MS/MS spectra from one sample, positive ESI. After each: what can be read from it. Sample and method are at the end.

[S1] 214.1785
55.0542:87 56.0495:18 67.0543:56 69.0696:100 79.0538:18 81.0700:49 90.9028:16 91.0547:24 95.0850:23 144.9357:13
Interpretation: Fragments: 81.0700 C6H9+, 69.0696 C5H9+, 67.0543 C5H7+, 55.0542 C4H7+. The ion is C12H24NO2+. RT 404 s.

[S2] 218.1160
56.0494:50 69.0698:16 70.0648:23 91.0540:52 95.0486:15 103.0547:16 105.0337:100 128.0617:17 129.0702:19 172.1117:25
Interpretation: Fragments: 105.0337 C7H5O+, 91.0540 C7H7+. The ion is C13H16NO2+. RT 406 s.

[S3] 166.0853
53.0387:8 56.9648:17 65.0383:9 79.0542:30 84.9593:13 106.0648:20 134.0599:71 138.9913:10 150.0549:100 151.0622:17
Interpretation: Main product ions: 150.0549 C8H8NO2+, 134.0599 C8H8NO+, 79.0542 C6H7+. C9H12NO2+; most likely C9H11NO2 as [M+H]+. No structure assigned. Class: Benzene and substituted derivatives. RT 411 s.
Possible structures for C9H11NO2 [M+H]+ (probability): 0.46 4-(Dimethylamino)benzoic acid, CN(C)c1ccc(C(=O)O)cc1 | 0.54 not listed

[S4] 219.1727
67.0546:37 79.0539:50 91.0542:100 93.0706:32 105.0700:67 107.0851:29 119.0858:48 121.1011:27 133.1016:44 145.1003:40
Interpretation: Fragments: 105.0700 C8H9+, 91.0542 C7H7+. The ion is C15H23O+. RT 418 s.

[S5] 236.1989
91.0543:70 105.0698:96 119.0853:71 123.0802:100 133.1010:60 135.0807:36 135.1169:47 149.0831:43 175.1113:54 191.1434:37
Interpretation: Peaks explained: 123.0802 C8H11O+, 105.0698 C8H9+. C15H26NO+; most likely C15H25NO as [M+H]+. No structure assigned. RT 419 s.

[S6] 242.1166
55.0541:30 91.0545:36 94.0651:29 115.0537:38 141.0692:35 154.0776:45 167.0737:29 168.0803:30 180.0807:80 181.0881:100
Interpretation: Ion formula probably C15H16NO2+. RT 420 s.

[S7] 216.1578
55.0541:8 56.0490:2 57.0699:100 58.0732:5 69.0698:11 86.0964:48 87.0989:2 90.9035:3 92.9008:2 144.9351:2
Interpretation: Main product ions: 86.0964 C5H12N+, 69.0698 C5H9+, 57.0699 C4H9+, 55.0541 C4H7+. C11H22NO3+; most likely C11H21NO3 as [M+H]+. No structure assigned. Class: Carboxylic acids and derivatives. RT 423 s.

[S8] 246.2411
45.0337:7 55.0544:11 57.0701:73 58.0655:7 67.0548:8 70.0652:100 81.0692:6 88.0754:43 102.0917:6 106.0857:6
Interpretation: Fragments: 67.0548 C5H7+, 57.0701 C4H9+, 55.0544 C4H7+, 45.0337 C2H5O+. The ion is C14H32NO2+. RT 428 s.

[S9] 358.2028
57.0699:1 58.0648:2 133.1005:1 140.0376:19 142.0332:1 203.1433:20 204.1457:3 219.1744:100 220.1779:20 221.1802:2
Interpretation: Not annotated. RT 432 s.

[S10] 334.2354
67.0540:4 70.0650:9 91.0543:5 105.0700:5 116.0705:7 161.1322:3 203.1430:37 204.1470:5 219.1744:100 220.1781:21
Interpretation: Peaks explained: 219.1744 C15H23O+, 203.1430 C14H19O+, 116.0705 C5H10NO2+, 70.0650 C4H8N+. The ion is C20H32NO3+. Class: Carboxylic acids and derivatives. RT 437 s.

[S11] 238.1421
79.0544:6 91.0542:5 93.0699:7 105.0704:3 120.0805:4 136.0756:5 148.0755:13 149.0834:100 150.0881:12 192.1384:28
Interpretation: Peaks explained: 192.1384 C12H18NO+, 148.0755 C9H10NO+, 136.0756 C8H10NO+, 93.0699 C7H9+, 91.0542 C7H7+, 79.0544 C6H7+. C13H20NO3+; most likely C13H19NO3 as [M+H]+. No structure assigned. RT 440 s.

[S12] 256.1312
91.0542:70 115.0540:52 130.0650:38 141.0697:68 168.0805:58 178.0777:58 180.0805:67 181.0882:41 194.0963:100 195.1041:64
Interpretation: Fragment formulas: 194.0963 C14H12N+, 141.0697 C11H9+, 91.0542 C7H7+. C16H18NO2+; most likely C16H17NO2 as [M+H]+. No structure assigned. RT 441 s.

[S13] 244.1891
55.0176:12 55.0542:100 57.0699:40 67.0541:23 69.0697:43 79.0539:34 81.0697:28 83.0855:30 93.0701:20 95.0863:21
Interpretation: Peaks explained: 69.0697 C5H9+, 55.0542 C4H7+. C13H26NO3+; most likely C13H25NO3 as [M+H]+. No structure assigned. Class: Fatty Acyls. RT 442 s.
Possible structures for C13H25NO3 [M+H]+ (probability): 0.14 13-amino-13-oxotridecanoic acid, NC(=O)CCCCCCCCCCCC(=O)O (in silico) | 0.86 not listed

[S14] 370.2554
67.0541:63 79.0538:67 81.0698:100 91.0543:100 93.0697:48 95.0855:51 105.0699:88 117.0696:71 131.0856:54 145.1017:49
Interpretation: Fragments: 105.0699 C8H9+, 91.0543 C7H7+, 81.0698 C6H9+. The ion is C20H36NO5+. RT 455 s.

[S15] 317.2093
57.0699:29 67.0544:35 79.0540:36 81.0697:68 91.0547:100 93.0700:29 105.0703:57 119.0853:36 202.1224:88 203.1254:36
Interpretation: The ion is C20H29O3+. RT 461 s.

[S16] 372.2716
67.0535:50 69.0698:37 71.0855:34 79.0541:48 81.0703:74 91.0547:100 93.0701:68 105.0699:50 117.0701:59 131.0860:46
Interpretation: Assigned ions: 117.0701 C9H9+, 93.0701 C7H9+, 91.0547 C7H7+, 81.0703 C6H9+. C20H38NO5+; most likely C20H34O5 as [M+NH4]+. No structure assigned. Class: Fatty Acyls. RT 472 s.
Possible structures for C20H34O5 [M+NH4]+ (probability): 0.49 alprostadil, CCCCCC(O)C=CC1C(O)CC(=O)C1CCCCCCC(=O)O | 0.04 Prostaglandin H1, CCCCCC(O)C=CC1C2CC(OO2)C1CCCCCCC(=O)O | 0.04 CCCCCCCCC1C(=O)CC(O)C1C=CC(O)CCCC(=O)O | 0.43 not listed

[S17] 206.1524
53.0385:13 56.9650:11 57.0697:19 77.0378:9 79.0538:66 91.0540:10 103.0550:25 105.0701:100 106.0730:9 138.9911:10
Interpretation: Fragment formulas: 105.0701 C8H9+, 79.0538 C6H7+. The ion is C13H20NO+. RT 475 s.

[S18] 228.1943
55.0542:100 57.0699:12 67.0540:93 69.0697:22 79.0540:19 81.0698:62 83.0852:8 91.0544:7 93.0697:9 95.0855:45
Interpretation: Fragments: 81.0698 C6H9+, 67.0540 C5H7+, 55.0542 C4H7+. The ion is C13H26NO2+. RT 479 s.

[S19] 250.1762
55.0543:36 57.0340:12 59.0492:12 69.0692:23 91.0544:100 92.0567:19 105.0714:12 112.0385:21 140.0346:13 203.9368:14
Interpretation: The ion is C13H25NNaO2+. Another ion of the same compound would help confirm this. RT 480 s.

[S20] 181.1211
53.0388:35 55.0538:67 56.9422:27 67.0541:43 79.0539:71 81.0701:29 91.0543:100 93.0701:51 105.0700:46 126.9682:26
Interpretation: Assigned ions: 91.0543 C7H7+, 79.0539 C6H7+. C11H17O2+; most likely C11H16O2 as [M+H]+. No structure assigned. RT 484 s.
Possible structures for C11H16O2 [M+H]+ (probability): 0.25 Dihydroactinidiolide, CC1(C)CCCC2(C)OC(=O)C=C12 | 0.06 5-methyl-6-[(1E,3E)-penta-1,3-dienyl]oxan-2-one, CC=CC=CC1OC(=O)CCC1C | 0.05 C=C(C)C1CC(=O)C2(C)OC2(C)C1 | 0.03 6,6,8-trimethyl-2-oxabicyclo[3.3.1]non-7-en-3-one, CC1=CC(C)(C)C2CC(=O)OC1C2 | 0.61 not listed

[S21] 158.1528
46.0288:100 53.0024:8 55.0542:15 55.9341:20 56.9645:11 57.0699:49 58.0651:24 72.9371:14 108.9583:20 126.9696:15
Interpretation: C9H20NO+; most likely C9H19NO as [M+H]+. No structure assigned. RT 489 s.

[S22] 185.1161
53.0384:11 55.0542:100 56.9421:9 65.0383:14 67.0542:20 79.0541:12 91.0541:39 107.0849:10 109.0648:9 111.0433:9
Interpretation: Assigned ions: 91.0541 C7H7+, 79.0541 C6H7+, 67.0542 C5H7+, 65.0383 C5H5+, 55.0542 C4H7+, 53.0384 C4H5+. C10H17O3+; most likely C10H16O3 as [M+H]+. No structure assigned. RT 492 s.

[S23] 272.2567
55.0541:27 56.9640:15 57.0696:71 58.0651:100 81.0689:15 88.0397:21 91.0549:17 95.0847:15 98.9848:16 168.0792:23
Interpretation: Main product ions: 58.0651 C3H8N+, 57.0696 C4H9+. The ion is C16H34NO2+. RT 498 s.

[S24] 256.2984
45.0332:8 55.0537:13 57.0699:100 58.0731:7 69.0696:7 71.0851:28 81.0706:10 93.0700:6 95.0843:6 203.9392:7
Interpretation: Peaks explained: 71.0851 C5H11+, 57.0699 C4H9+, 55.0537 C4H7+. The ion is C17H38N+. Class: Organonitrogen compounds. RT 499 s.

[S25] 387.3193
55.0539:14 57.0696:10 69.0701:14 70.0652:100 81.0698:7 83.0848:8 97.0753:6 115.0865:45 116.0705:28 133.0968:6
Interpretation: Main product ions: 116.0705 C5H10NO2+, 115.0865 C5H11N2O+, 70.0652 C4H8N+, 69.0701 C5H9+, 57.0696 C4H9+, 55.0539 C4H7+. C21H43N2O4+; most likely C21H42N2O4 as [M+H]+. No structure assigned. RT 502 s.
Possible structures for C21H42N2O4 [M+H]+ (probability): 0.11 3-hydroxyhexadecanoyl ornithine, CCCCCCCCCCCCCC(O)CC(=O)NC(CCCN)C(=O)O | 0.89 not listed

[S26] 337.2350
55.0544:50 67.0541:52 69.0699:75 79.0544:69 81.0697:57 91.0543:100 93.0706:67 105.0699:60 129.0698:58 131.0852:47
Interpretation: The ion is C20H33O4+. RT 505 s.

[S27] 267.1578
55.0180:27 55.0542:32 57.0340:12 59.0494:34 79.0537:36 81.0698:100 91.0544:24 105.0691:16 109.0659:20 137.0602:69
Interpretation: Fragments: 137.0602 C8H9O2+, 81.0698 C6H9+. C15H23O4+; most likely C15H22O4 as [M+H]+. No structure assigned. RT 507 s.

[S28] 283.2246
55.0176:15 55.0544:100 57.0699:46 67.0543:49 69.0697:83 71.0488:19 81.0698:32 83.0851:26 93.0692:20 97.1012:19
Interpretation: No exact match. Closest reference: MG 18:1 ([M+H-H2O]+ 339.2894), shifted by -56.0626 (-C4H8). (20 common, 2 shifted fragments) Ion formula C17H31O3+. Treat the relationship as a lead only. RT 518 s.

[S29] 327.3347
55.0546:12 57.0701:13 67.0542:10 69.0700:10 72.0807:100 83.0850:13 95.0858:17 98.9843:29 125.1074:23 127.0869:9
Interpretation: Fragments: 125.1074 C7H13N2+, 95.0858 C7H11+, 83.0850 C6H11+, 72.0807 C4H10N+. C20H43N2O+; most likely C20H42N2O as [M+H]+. No structure assigned. Class: Fatty Acyls. RT 527 s.
Possible structures for C20H42N2O [M+H]+ (probability): 0.15 palmitoylputrescine, CCCCCCCCCCCCCCCC(=O)NCCCCN | 0.85 not listed

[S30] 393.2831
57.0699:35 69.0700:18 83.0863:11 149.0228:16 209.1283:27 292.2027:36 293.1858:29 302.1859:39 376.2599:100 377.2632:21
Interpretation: Main product ions: 376.2599 C21H34N3O3+, 292.2027 C16H26N3O2+. Ion formula probably C21H37N4O3+. RT 532 s.

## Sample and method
Species: Scopalina hapalia
Preparation in this study: Lyophilized sponge extracted with CH2Cl2/CH3OH (1:1), nonpolar lipids removed, fractionated by MPLC; UHPLC-HRMS/MS in positive mode on a Bruker instrument.
Sample: method: UHPLC-HRMS/MS positive mode; material: marine sponge; extract: dichloromethane-methanol (1:1) crude extract
Dataset: Scopalina crude extracts
